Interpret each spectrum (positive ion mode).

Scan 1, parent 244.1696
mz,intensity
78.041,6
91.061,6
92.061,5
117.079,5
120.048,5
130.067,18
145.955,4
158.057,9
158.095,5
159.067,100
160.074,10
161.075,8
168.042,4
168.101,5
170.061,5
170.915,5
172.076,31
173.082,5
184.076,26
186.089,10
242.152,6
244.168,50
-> Ion C16H22NO+, likely [M+H]+ of C16H21NO; structure open. Estimated probability 0.93. RT 324 s.
Annotated peaks: 158.095 C11H12N+ loss of C5H10O; 172.076 C11H10NO+ loss of C5H12; 244.168 C16H22NO+ (precursor)

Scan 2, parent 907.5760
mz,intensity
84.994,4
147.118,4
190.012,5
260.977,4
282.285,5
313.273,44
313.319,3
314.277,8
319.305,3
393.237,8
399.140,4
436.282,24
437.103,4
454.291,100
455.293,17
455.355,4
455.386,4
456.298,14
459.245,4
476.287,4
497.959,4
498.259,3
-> Composition C42H89N2O14P2+; not identified further. Likely class: Glycerophospholipids. Estimated probability 1.00. RT 402 s.
Annotated peaks: 313.273 C19H37O3+; 454.291 C21H45NO7P+

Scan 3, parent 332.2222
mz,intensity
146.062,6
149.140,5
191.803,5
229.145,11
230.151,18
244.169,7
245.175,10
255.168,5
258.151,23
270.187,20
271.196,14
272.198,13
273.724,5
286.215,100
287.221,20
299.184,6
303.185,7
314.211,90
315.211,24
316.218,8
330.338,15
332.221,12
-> Composition C20H30NO3+; not identified further. Estimated probability 0.96. RT 425 s.
Annotated peaks: 244.169 C16H22NO+ loss of C4H8O2; 258.151 C16H20NO2+ loss of C4H10O; 270.187 C18H24NO+ loss of C2H6O2; 286.215 C19H28NO+ loss of CH2O2; 314.211 C20H28NO2+ loss of H2O; 332.221 C20H30NO3+ (precursor)

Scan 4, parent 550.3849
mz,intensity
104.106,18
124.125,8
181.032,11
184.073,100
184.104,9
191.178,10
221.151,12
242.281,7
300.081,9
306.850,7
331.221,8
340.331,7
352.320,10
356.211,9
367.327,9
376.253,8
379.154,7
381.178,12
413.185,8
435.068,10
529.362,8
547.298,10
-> Level 3: LPC 20:1 | C28H56NO7P | [M+H]+. RT 451 s.
Annotated peaks: 104.106 C5H14NO+; 184.073 C5H15NO4P+; 191.178 C14H23+; 352.320 C22H42NO2+

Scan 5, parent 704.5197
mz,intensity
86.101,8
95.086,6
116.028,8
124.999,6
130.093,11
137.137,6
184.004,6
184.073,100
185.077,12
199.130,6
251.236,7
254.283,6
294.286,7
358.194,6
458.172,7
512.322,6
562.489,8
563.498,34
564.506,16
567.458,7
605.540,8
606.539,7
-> Composition C38H75NO8P+; not identified further. Likely class: Glycerophospholipids. Estimated probability 0.95. RT 572 s.
Annotated peaks: 95.086 C7H11+; 124.999 C2H6O4P+; 184.073 C5H15NO4P+; 251.236 C17H31O+; 254.283 C17H36N+

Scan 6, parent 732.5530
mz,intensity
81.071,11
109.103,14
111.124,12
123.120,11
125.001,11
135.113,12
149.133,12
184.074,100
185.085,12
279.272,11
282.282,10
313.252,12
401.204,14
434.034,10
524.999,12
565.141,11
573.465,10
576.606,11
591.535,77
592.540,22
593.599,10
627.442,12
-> Composition C40H79NO8P+; not identified further. Likely class: Glycerophospholipids. Estimated probability 0.99. RT 801 s.
Annotated peaks: 81.071 C6H9+; 125.001 C2H6O4P+; 149.133 C11H17+; 184.074 C5H15NO4P+; 313.252 C22H33O+; 573.465 C33H66O5P+; 576.606 C39H78NO+; 591.535 C38H71O4+

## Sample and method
Organism listed for the study: Homo sapiens
Instrument: maXis
Preparation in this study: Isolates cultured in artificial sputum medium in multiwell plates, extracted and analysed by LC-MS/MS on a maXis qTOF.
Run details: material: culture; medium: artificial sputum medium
Title: CF Strains ASM Media
Keywords: Cystic Fibrosis, isolates, pathogen
Accession: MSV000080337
